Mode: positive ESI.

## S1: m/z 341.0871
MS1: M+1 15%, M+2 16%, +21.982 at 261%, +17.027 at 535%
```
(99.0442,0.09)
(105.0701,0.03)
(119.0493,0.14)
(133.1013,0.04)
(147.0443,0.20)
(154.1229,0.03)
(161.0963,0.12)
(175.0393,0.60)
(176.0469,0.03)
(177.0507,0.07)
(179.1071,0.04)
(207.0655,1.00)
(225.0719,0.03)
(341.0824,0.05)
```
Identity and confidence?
Tentative: Sinapoyl malate (C15H16O9, [M+H]+), COc1cc(C=CC(=O)OC(CC(=O)O)C(=O)O)cc(OC)c1O, or a close isomer. Class: Phenylpropanoids and polyketides / Cinnamic acids and derivatives. It comes off at 5.9 min. Collision energy 30.
Peak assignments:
  119.0493: C8H7O+
  147.0443: C9H7O2+
  175.0393: C10H7O3+
  207.0655: C11H11O4+

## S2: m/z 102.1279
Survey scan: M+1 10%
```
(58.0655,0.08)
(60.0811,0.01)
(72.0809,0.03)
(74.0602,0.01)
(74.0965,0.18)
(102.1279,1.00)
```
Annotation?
C6H16N+; most likely C6H15N as [M+H]+. No structure assigned. Likely class: Organonitrogen compounds. Estimated probability 0.92. It comes off at 6.0 min. Collision energy 30.
Peak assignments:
  58.0655: C3H8N+ loss of C3H8
  72.0809: C4H10N+ loss of C2H6
  74.0965: C4H12N+ loss of C2H4
  102.1279: C6H16N+ (precursor)
Ranked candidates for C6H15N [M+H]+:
  Triethylamine, CCN(CC)CC 0.45
  other 0.55

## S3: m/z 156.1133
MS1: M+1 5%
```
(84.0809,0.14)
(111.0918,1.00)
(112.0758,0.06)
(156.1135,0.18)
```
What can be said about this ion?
C7H14N3O+; most likely C7H13N3O as [M+H]+. No structure assigned. Likely class: Carboxylic acids and derivatives. Estimated probability 0.71. It comes off at 6.0 min. Collision energy 30.
Peak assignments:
  84.0809: C5H10N+ loss of C2H4N2O
  111.0918: C6H11N2+ loss of CH3NO
  112.0758: C6H10NO+ loss of CH4N2
  156.1135: C7H14N3O+ (precursor)

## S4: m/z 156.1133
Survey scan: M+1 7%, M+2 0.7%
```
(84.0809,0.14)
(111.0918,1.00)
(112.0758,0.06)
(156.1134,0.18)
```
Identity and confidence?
C7H14N3O+; most likely C7H13N3O as [M+H]+. No structure assigned. Likely class: Carboxylic acids and derivatives. Estimated probability 0.71. It comes off at 5.8 min. Collision energy 30.
Peak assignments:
  84.0809: C5H10N+ loss of C2H4N2O
  111.0918: C6H11N2+ loss of CH3NO
  112.0758: C6H10NO+ loss of CH4N2
  156.1134: C7H14N3O+ (precursor)

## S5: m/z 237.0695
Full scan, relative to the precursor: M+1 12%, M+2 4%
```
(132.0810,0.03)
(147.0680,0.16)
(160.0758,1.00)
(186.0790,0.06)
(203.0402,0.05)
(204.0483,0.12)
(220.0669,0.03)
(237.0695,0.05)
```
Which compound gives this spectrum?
The ion is C11H13N2O2S+. Likely class: Indoles and derivatives. Estimated probability 1.00. It comes off at 6.0 min. Collision energy 30.
Peak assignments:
  147.0680: C9H9NO+•
  160.0758: C10H10NO+ loss of CH3NOS
  237.0695: C11H13N2O2S+ (precursor)

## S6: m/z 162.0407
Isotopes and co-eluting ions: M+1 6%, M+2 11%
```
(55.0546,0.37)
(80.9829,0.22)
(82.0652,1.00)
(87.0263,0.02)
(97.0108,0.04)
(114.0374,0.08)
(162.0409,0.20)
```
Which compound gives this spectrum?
The ion is C6H12NS2+. Estimated probability 0.99. It comes off at 5.9 min. Collision energy 30.
Peak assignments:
  55.0546: C4H7+
  80.9829: CH5S2+ loss of C5H7N
  82.0652: C5H8N+ loss of CH4S2
  114.0374: C5H8NS+ loss of CH4S
  162.0409: C6H12NS2+ (precursor)

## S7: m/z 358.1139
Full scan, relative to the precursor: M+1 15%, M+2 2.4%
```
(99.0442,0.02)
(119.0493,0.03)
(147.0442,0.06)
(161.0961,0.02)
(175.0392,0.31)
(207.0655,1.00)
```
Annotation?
The ion is C15H20NO9+. Likely class: Cinnamic acids and derivatives. Estimated probability 0.99. It comes off at 5.9 min. Collision energy 30.
Peak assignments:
  147.0442: C9H7O2+
  175.0392: C10H7O3+
  207.0655: C11H11O4+

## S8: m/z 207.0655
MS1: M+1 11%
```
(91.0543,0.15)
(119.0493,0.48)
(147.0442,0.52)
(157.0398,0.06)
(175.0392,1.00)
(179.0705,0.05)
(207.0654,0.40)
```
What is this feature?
The ion is C11H11O4+. Likely class: Cinnamic acids and derivatives. May be an in-source fragment. Estimated probability 1.00. It comes off at 5.9 min. Collision energy 30.
Peak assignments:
  91.0543: C7H7+
  119.0493: C8H7O+ loss of C3H4O3
  147.0442: C9H7O2+ loss of C2H4O2
  175.0392: C10H7O3+ loss of CH4O
  179.0705: C10H11O3+ loss of CO
  207.0654: C11H11O4+ (precursor)

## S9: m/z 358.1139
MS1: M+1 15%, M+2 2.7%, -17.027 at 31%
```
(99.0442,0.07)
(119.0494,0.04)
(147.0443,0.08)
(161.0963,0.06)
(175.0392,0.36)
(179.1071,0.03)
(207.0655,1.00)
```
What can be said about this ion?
The ion is C15H20NO9+. Likely class: Cinnamic acids and derivatives. Estimated probability 0.99. It comes off at 5.9 min. Collision energy 30.
Peak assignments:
  99.0442: C5H7O2+
  119.0494: C8H7O+
  147.0443: C9H7O2+
  161.0963: C11H13O+
  175.0392: C10H7O3+
  207.0655: C11H11O4+

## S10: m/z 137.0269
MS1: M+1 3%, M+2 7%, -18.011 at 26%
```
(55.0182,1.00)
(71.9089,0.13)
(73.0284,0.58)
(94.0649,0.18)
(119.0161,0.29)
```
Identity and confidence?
C4H9O3S+; most likely C4H8O3S as [M+H]+. No structure assigned. Estimated probability 0.88. It comes off at 5.9 min. Collision energy 30.
Peak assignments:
  55.0182: C3H3O+ loss of CH6O2S
  73.0284: C3H5O2+ loss of CH4OS
  119.0161: C4H7O2S+ loss of H2O
Ranked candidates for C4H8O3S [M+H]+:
  3-methylsulfinylpropanoic acid, C[S+]([O-])CCC(=O)O 0.27
  other 0.73

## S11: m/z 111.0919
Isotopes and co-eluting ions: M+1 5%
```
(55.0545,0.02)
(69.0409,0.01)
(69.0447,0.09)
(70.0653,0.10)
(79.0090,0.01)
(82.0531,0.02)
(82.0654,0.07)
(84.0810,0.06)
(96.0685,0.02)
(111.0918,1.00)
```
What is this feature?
The ion is C6H11N2+. Estimated probability 1.00. It comes off at 5.9 min. Collision energy 30.
Peak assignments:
  55.0545: C4H7+ loss of C2H4N2
  69.0447: C3H5N2+ loss of C3H6
  70.0653: C4H8N+ loss of C2H3N
  82.0654: C5H8N+ loss of CH3N
  84.0810: C5H10N+ loss of HCN
  111.0918: C6H11N2+ (precursor)

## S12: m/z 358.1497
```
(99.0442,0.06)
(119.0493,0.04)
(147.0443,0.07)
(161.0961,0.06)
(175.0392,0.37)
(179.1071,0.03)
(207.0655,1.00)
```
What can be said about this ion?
C16H24NO8+; most likely C16H20O8 as [M+NH4]+. No structure assigned. Likely class: Cinnamic acids and derivatives. Estimated probability 0.98. It comes off at 5.9 min. Collision energy 30.
Peak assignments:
  99.0442: C5H7O2+
  119.0493: C8H7O+
  147.0443: C9H7O2+
  161.0961: C11H13O+
  175.0392: C10H7O3+
  207.0655: C11H11O4+

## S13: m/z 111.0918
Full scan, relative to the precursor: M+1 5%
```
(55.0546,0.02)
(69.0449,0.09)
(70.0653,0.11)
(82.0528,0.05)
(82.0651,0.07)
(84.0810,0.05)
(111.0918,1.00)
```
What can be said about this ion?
The ion is C6H11N2+. Estimated probability 1.00. It comes off at 5.9 min. Collision energy 30.
Peak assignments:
  55.0546: C4H7+ loss of C2H4N2
  69.0449: C3H5N2+ loss of C3H6
  70.0653: C4H8N+ loss of C2H3N
  82.0651: C5H8N+ loss of CH3N
  84.0810: C5H10N+ loss of HCN
  111.0918: C6H11N2+ (precursor)

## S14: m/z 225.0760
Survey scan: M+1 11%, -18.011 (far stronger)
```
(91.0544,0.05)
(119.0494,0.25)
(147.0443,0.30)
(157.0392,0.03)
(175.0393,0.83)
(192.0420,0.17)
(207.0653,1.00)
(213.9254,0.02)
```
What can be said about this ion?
Neutral formula C11H12O5 ([M+H]+); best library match Sinapic acid, SMILES COc1cc(C=CC(=O)O)cc(OC)c1O. (Cinnamic acids and derivatives). It comes off at 5.9 min. Collision energy 30.
Peak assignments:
  91.0544: C7H7+ benzyl/tropylium
  119.0494: C8H7O+
  147.0443: C9H7O2+ coumaroyl acylium
  175.0393: C10H7O3+ loss of CH6O2
  192.0420: C10H8O4+•
  207.0653: C11H11O4+ loss of H2O

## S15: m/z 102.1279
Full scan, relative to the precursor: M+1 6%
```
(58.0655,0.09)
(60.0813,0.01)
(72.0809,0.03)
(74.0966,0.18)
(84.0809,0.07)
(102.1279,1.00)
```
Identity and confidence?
C6H16N+; most likely C6H15N as [M+H]+. No structure assigned. Likely class: Organonitrogen compounds. Estimated probability 0.97. It comes off at 5.9 min. Collision energy 30.
Peak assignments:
  58.0655: C3H8N+ loss of C3H8
  72.0809: C4H10N+ loss of C2H6
  74.0966: C4H12N+ loss of C2H4
  102.1279: C6H16N+ (precursor)
Ranked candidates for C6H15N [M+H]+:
  Triethylamine, CCN(CC)CC 0.63
  other 0.37

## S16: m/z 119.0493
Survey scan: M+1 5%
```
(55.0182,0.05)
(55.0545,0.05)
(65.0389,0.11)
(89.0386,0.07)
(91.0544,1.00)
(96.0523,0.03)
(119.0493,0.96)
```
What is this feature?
The ion is C8H7O+. Estimated probability 1.00. It comes off at 6.0 min. Collision energy 30.
Peak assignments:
  55.0182: C3H3O+ loss of C5H4
  65.0389: C5H5+ loss of C3H2O
  89.0386: C7H5+ loss of CH2O
  91.0544: C7H7+ loss of CO
  119.0493: C8H7O+ (precursor)

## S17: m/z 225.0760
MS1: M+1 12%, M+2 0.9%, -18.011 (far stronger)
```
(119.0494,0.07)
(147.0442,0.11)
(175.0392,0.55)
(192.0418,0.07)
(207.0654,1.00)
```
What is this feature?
[M+H]+, C11H12O5, COc1cc(C=CC(=O)O)cc(OC)c1O, Sinapic acid [level 2]. (Cinnamic acids and derivatives). It comes off at 6.0 min. Collision energy 30.
Peak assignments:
  119.0494: C8H7O+
  147.0442: C9H7O2+ coumaroyl acylium
  175.0392: C10H7O3+ loss of CH6O2
  207.0654: C11H11O4+ loss of H2O

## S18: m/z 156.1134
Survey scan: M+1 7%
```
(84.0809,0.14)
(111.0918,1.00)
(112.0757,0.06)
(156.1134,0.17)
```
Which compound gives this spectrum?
C7H14N3O+; most likely C7H13N3O as [M+H]+. No structure assigned. Likely class: Carboxylic acids and derivatives. Estimated probability 0.71. It comes off at 5.9 min. Collision energy 30.
Peak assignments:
  84.0809: C5H10N+ loss of C2H4N2O
  111.0918: C6H11N2+ loss of CH3NO
  112.0757: C6H10NO+ loss of CH4N2
  156.1134: C7H14N3O+ (precursor)

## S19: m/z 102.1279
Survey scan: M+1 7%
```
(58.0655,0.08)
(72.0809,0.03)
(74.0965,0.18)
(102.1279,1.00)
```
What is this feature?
C6H16N+; most likely C6H15N as [M+H]+. No structure assigned. Likely class: Organonitrogen compounds. Estimated probability 0.92. It comes off at 5.8 min. Collision energy 30.
Peak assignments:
  58.0655: C3H8N+ loss of C3H8
  72.0809: C4H10N+ loss of C2H6
  74.0965: C4H12N+ loss of C2H4
  102.1279: C6H16N+ (precursor)
Ranked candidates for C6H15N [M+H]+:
  Triethylamine, CCN(CC)CC 0.45
  other 0.55

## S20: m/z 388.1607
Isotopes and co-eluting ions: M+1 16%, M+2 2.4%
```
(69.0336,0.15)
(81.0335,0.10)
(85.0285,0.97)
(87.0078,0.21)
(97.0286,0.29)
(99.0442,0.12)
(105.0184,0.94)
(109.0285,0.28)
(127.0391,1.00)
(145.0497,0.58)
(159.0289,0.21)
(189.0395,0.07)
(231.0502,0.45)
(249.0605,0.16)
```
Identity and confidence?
C17H26NO9+; most likely C17H22O9 as [M+NH4]+. No structure assigned. Likely class: Organooxygen compounds. Estimated probability 0.99. It comes off at 6.0 min. Collision energy 30.
Peak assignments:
  69.0336: C4H5O+
  81.0335: C5H5O+
  85.0285: C4H5O2+
  87.0078: C3H3O3+
  97.0286: C5H5O2+
  99.0442: C5H7O2+
  105.0184: C3H5O4+
  109.0285: C6H5O2+
  127.0391: C6H7O3+
  145.0497: C6H9O4+
  159.0289: C6H7O5+
  189.0395: C7H9O6+
  231.0502: C9H11O7+
  249.0605: C9H13O8+
Ranked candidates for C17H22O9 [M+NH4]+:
  O=C(O)CC(=O)OCC1OC(OCCc2ccccc2)C(O)C(O)C1O (in silico) 0.15
  other 0.85

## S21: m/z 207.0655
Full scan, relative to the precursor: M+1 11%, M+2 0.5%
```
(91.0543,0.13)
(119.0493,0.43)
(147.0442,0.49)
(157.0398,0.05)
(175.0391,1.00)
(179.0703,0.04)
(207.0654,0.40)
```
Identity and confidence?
The ion is C11H11O4+. Likely class: Cinnamic acids and derivatives. May be an in-source fragment. Estimated probability 1.00. It comes off at 5.9 min. Collision energy 30.
Peak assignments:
  91.0543: C7H7+
  119.0493: C8H7O+ loss of C3H4O3
  147.0442: C9H7O2+ loss of C2H4O2
  175.0391: C10H7O3+ loss of CH4O
  179.0703: C10H11O3+ loss of CO
  207.0654: C11H11O4+ (precursor)

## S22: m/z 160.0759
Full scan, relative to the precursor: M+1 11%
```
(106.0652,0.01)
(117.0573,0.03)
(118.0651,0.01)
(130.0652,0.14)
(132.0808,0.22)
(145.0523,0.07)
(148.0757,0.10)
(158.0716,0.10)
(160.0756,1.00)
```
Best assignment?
The ion is C10H10NO+. Likely class: Indoles and derivatives. Estimated probability 1.00. It comes off at 6.0 min. Collision energy 30.
Peak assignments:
  117.0573: C8H7N+•
  118.0651: C8H8N+ loss of C2H2O
  130.0652: C9H8N+ loss of CH2O
  132.0808: C9H10N+ loss of CO
  145.0523: C9H7NO+•

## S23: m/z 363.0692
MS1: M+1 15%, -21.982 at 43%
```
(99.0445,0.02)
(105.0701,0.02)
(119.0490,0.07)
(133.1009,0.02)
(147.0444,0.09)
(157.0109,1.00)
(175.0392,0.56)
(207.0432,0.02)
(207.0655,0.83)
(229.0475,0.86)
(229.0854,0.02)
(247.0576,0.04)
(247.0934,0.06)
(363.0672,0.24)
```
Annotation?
The ion is C15H16NaO9+. Likely class: Cinnamic acids and derivatives. Estimated probability 0.99. It comes off at 5.9 min. Collision energy 30.
Peak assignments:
  119.0490: C8H7O+
  147.0444: C9H7O2+
  157.0109: C4H6NaO5+
  175.0392: C10H7O3+
  207.0655: C11H11O4+
  229.0475: C11H10NaO4+
  247.0576: C11H12NaO5+
  247.0934: C12H16NaO4+
  363.0672: C15H16NaO9+ (precursor)

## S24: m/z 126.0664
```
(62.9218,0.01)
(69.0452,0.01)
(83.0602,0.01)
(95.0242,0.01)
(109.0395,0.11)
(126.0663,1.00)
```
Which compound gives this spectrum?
The ion is C5H8N3O+. Likely class: Diazines. Estimated probability 1.00. It comes off at 5.9 min. Collision energy 30.
Peak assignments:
  69.0452: C3H5N2+ loss of C2H3NO
  83.0602: C4H7N2+ loss of HNCO
  95.0242: C4H3N2O+ loss of CH5N
  109.0395: C5H5N2O+ loss of NH3
  126.0663: C5H8N3O+ (precursor)

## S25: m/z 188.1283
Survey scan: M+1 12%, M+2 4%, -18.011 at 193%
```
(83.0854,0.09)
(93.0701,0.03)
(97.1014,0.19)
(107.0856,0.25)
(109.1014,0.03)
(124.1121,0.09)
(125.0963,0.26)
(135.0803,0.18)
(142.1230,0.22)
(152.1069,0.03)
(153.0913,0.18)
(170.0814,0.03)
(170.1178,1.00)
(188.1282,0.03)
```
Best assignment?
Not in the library, but it fragments like Azelaic acid (O=C(O)CCCCCCCC(=O)O) offset by -0.9840 = +HN -O. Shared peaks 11, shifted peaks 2. Ion C9H18NO3+, neutral C9H17NO3. Suggests O replaced by NH (such as acid to amide). The formula is firmer than the structure. It comes off at 5.9 min. Collision energy 30.
Peak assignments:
  83.0854: C6H11+
  93.0701: C7H9+ loss of C2H9NO3
  97.1014: C7H13+ loss of C2H5NO3
  107.0856: C8H11+ loss of CH7NO3
  109.1014: C8H13+ loss of CH5NO3
  124.1121: C8H14N+ loss of CH2O2 + H2O
  125.0963: C8H13O+ loss of CH5NO2
  135.0803: C9H11O+ loss of 2 H2O + NH3
  142.1230: C8H16NO+ loss of CH2O2
  152.1069: C9H14NO+ loss of 2 H2O
  153.0913: C9H13O2+ loss of H2O + NH3
  170.1178: C9H16NO2+ loss of H2O
  188.1282: C9H18NO3+ (precursor)

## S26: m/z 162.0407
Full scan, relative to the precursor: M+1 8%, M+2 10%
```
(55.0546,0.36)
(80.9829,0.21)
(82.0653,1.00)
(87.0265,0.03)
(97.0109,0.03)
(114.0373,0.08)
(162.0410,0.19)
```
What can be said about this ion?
The ion is C6H12NS2+. Estimated probability 0.99. It comes off at 5.9 min. Collision energy 30.
Peak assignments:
  55.0546: C4H7+
  80.9829: CH5S2+ loss of C5H7N
  82.0653: C5H8N+ loss of CH4S2
  114.0373: C5H8NS+ loss of CH4S
  162.0410: C6H12NS2+ (precursor)

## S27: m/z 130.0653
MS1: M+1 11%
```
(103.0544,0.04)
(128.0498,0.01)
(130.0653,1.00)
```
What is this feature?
The ion is C9H8N+. May be an in-source fragment. Estimated probability 1.00. It comes off at 6.0 min. Collision energy 30.
Peak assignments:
  103.0544: C8H7+ loss of HCN
  130.0653: C9H8N+ (precursor)

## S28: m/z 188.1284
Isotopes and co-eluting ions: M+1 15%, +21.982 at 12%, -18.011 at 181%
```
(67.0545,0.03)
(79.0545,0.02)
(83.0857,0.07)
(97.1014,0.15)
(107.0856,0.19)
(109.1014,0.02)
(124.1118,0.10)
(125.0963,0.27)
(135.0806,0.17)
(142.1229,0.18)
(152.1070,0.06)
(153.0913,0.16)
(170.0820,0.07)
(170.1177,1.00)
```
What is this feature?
C9H18NO3+; most likely C9H17NO3 as [M+H]+. No structure assigned. Likely class: Fatty Acyls. Estimated probability 0.98. It comes off at 5.9 min. Collision energy 30.
Peak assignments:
  83.0857: C6H11+
  97.1014: C7H13+ loss of C2H5NO3
  107.0856: C8H11+ loss of CH7NO3
  124.1118: C8H14N+ loss of CH2O2 + H2O
  125.0963: C8H13O+ loss of CH5NO2
  135.0806: C9H11O+ loss of 2 H2O + NH3
  142.1229: C8H16NO+ loss of CH2O2
  152.1070: C9H14NO+ loss of 2 H2O
  153.0913: C9H13O2+ loss of H2O + NH3
  170.1177: C9H16NO2+ loss of H2O
Ranked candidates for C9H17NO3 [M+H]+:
  9-amino-9-oxononanoic acid, NC(=O)CCCCCCCC(=O)O 0.35
  8-amino-7-oxononanoic acid, CC(N)C(=O)CCCCCC(=O)O 0.07
  8-amino-2-methyl-8-oxooctanoic acid, CC(CCCCCC(N)=O)C(=O)O 0.05
  other 0.53

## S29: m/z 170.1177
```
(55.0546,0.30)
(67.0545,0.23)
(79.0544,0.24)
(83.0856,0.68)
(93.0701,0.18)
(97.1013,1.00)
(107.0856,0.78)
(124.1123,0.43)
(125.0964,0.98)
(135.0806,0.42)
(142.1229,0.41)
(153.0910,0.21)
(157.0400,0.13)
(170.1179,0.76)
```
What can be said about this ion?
The ion is C9H16NO2+. Estimated probability 1.00. It comes off at 6.0 min. Collision energy 30.
Peak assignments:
  55.0546: C4H7+
  67.0545: C5H7+
  79.0544: C6H7+ loss of C3H9NO2
  83.0856: C6H11+ loss of C3H5NO2
  93.0701: C7H9+ loss of C2H7NO2
  97.1013: C7H13+ loss of C2H3NO2
  107.0856: C8H11+ loss of CH5NO2
  124.1123: C8H14N+ loss of CH2O2
  125.0964: C8H13O+ loss of CH3NO
  135.0806: C9H11O+ loss of H2O + NH3
  142.1229: C8H16NO+ loss of CO
  153.0910: C9H13O2+ loss of NH3
  170.1179: C9H16NO2+ (precursor)

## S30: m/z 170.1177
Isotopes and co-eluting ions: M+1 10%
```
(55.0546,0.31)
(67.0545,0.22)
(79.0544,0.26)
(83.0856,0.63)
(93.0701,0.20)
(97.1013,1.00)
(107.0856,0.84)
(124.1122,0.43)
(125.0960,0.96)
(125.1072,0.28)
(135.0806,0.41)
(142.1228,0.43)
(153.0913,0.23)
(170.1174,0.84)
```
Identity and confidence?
The ion is C9H16NO2+. Estimated probability 1.00. It comes off at 5.9 min. Collision energy 30.
Peak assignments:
  55.0546: C4H7+
  67.0545: C5H7+
  79.0544: C6H7+ loss of C3H9NO2
  83.0856: C6H11+ loss of C3H5NO2
  93.0701: C7H9+ loss of C2H7NO2
  97.1013: C7H13+ loss of C2H3NO2
  107.0856: C8H11+ loss of CH5NO2
  124.1122: C8H14N+ loss of CH2O2
  125.0960: C8H13O+ loss of CH3NO
  135.0806: C9H11O+ loss of H2O + NH3
  142.1228: C8H16NO+ loss of CO
  153.0913: C9H13O2+ loss of NH3
  170.1174: C9H16NO2+ (precursor)

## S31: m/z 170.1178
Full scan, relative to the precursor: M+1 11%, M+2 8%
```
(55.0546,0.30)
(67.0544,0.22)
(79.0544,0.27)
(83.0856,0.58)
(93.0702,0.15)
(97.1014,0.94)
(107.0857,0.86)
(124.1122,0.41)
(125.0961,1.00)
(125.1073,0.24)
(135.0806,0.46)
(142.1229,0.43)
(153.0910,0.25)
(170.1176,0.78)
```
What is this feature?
The ion is C9H16NO2+. Estimated probability 1.00. It comes off at 5.9 min. Collision energy 30.
Peak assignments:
  55.0546: C4H7+
  67.0544: C5H7+
  79.0544: C6H7+ loss of C3H9NO2
  83.0856: C6H11+ loss of C3H5NO2
  93.0702: C7H9+ loss of C2H7NO2
  97.1014: C7H13+ loss of C2H3NO2
  107.0857: C8H11+ loss of CH5NO2
  124.1122: C8H14N+ loss of CH2O2
  125.0961: C8H13O+ loss of CH3NO
  135.0806: C9H11O+ loss of H2O + NH3
  142.1229: C8H16NO+ loss of CO
  153.0910: C9H13O2+ loss of NH3
  170.1176: C9H16NO2+ (precursor)

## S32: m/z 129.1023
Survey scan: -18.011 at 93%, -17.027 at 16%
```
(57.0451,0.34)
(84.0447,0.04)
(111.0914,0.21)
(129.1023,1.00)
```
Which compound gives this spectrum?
The ion is C6H13N2O+. Estimated probability 0.99. It comes off at 5.9 min. Collision energy 30.
Peak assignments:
  57.0451: C2H5N2+ loss of C4H8O
  84.0447: C4H6NO+ loss of C2H7N
  111.0914: C6H11N2+ loss of H2O
  129.1023: C6H13N2O+ (precursor)

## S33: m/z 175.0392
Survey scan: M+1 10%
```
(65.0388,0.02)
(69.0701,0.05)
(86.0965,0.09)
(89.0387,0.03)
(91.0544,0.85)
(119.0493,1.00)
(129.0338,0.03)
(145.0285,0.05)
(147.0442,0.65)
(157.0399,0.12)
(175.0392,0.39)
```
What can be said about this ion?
The ion is C10H7O3+. May be an in-source fragment. Estimated probability 1.00. It comes off at 6.0 min. Collision energy 30.
Peak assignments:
  91.0544: C7H7+ loss of C3O3
  119.0493: C8H7O+ loss of C2O2
  145.0285: C9H5O2+ loss of CH2O
  147.0442: C9H7O2+ loss of CO
  175.0392: C10H7O3+ (precursor)

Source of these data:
Source: Arabidopsis thaliana
Acquired on: Thermo Q Exactive HF hybrid Orbitrap
Method: HILIC amide, positive mode
Material: plant tissue
Title: Arabidopsis Nit1 knockout metabolomics
Repository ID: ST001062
